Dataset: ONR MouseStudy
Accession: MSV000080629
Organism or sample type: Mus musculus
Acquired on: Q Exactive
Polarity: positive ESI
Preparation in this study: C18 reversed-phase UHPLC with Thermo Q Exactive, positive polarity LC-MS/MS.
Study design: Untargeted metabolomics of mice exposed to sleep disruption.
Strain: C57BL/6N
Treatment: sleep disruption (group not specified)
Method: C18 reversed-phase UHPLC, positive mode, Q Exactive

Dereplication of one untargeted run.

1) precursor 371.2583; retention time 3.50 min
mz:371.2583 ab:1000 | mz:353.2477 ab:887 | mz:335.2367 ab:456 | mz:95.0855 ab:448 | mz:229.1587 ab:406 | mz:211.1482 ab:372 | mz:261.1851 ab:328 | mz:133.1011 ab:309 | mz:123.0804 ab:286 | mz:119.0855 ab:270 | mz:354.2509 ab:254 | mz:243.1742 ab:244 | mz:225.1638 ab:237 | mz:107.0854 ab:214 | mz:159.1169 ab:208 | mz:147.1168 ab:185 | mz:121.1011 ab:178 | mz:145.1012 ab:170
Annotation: The ion is C24H35O3+. Estimated probability 1.00.

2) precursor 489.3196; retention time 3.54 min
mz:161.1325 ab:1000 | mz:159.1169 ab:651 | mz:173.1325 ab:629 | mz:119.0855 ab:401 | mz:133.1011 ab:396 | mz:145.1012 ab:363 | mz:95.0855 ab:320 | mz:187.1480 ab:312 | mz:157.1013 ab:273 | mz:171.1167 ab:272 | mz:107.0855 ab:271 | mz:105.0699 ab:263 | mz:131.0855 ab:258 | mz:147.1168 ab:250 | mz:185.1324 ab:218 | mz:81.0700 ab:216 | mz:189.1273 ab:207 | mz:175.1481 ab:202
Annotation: Peaks explained: 187.1480 C14H19+, 173.1325 C13H17+, 161.1325 C12H17+, 159.1169 C12H15+, 119.0855 C9H11+, 95.0855 C7H11+. Level 3: related to the [M+H-H2O]+ ion of Arjungenin, CC1(C)CCC2(C(=O)O)CCC3(C)C(=CCC4C5(C)CC(O)C(O)C(C)(CO)C5CCC43C)C2C1O, with +O -CH2 (+1.9793 Da). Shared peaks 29, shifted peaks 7. Ion formula C29H45O6+. The scaffold is a hypothesis.

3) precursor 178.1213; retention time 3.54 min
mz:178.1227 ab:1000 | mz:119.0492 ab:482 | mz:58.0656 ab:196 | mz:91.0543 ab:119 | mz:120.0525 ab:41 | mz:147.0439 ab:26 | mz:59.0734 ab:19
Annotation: The ion is C11H16NO+. Estimated probability 1.00.
Chance of each structure for C11H16NO [M]+: (2-formylphenyl)methyl-trimethylazanium, C[N+](C)(C)Cc1ccccc1C=O: 0.16 | trimethyl(phenacyl)azanium, C[N+](C)(C)CC(=O)c1ccccc1: 0.09 | (3-formylphenyl)methyl-trimethylazanium, C[N+](C)(C)Cc1cccc(C=O)c1: 0.06 | none of these: 0.69

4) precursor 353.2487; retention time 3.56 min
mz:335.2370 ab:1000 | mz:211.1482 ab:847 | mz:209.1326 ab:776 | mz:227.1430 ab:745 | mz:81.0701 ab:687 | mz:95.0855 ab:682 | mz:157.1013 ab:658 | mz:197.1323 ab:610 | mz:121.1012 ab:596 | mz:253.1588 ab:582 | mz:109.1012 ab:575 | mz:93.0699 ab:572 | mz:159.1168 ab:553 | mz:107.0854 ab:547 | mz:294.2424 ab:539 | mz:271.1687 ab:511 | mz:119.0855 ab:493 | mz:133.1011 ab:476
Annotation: The ion is C24H33O2+. Estimated probability 0.98.

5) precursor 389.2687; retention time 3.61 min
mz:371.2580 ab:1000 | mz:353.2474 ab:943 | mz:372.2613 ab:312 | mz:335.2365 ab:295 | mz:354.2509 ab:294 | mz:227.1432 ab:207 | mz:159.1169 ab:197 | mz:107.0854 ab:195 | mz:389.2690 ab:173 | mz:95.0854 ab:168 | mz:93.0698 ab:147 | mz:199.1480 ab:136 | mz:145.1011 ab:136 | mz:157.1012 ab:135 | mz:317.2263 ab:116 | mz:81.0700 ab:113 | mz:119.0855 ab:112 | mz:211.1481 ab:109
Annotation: Fragment formulas: 371.2580 C24H35O3+, 353.2474 C24H33O2+. The ion is C24H37O4+. Likely class: Steroids and steroid derivatives. Estimated probability 1.00.
Chance of each structure: 3beta-Hydroxy-11-oxo-5beta-chol-8-en-24-oic Acid, CC(CCC(=O)O)C1CCC2C3=C(C(=O)CC21C)C1(C)CCC(O)CC1CC3 as [M+H]+: 0.04 | 3,12-Diketocholanic acid, CC(CCC(=O)O)C1CCC2C3CCC4CC(=O)CCC4(C)C3CC(=O)C12C as [M+H]+: 0.04 | 3beta,7alpha,12alpha-Trihydroxychol-5-en-24-oic Acid, CC(CCC(=O)O)C1CCC2C3C(O)C=C4CC(O)CCC4(C)C3CC(O)C12C as [M+H-H2O]+: 0.03 | none of these: 0.89

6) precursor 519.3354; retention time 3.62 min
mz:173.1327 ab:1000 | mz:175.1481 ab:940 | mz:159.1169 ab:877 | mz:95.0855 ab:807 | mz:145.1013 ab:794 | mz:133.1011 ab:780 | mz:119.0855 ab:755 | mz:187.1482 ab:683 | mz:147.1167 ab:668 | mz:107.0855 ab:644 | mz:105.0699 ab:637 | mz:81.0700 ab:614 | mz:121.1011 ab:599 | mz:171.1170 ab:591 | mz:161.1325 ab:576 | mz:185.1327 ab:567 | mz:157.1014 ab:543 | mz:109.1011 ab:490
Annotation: Fragments: 175.1481 C13H19+, 173.1327 C13H17+, 159.1169 C12H15+. Likely formula C30H46O7 ([M+H]+, ion C30H47O7+). Estimated probability 0.93.

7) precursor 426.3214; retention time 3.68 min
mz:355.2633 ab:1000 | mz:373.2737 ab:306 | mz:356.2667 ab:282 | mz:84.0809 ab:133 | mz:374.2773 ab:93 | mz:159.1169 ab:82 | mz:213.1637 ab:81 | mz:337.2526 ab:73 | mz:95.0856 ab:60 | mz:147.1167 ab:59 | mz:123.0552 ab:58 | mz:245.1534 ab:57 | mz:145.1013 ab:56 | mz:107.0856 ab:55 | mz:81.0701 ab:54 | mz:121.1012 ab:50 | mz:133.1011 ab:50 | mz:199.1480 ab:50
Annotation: The ion is C24H44NO5+. Estimated probability 1.00.

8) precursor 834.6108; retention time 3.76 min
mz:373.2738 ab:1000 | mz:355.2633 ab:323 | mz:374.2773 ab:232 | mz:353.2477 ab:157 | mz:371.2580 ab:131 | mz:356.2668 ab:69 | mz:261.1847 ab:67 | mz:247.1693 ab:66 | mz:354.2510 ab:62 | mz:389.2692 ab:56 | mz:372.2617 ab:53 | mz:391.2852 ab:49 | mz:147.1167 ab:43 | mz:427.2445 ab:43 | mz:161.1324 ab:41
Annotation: The ion is C48H84NO10+. Estimated probability 0.95.
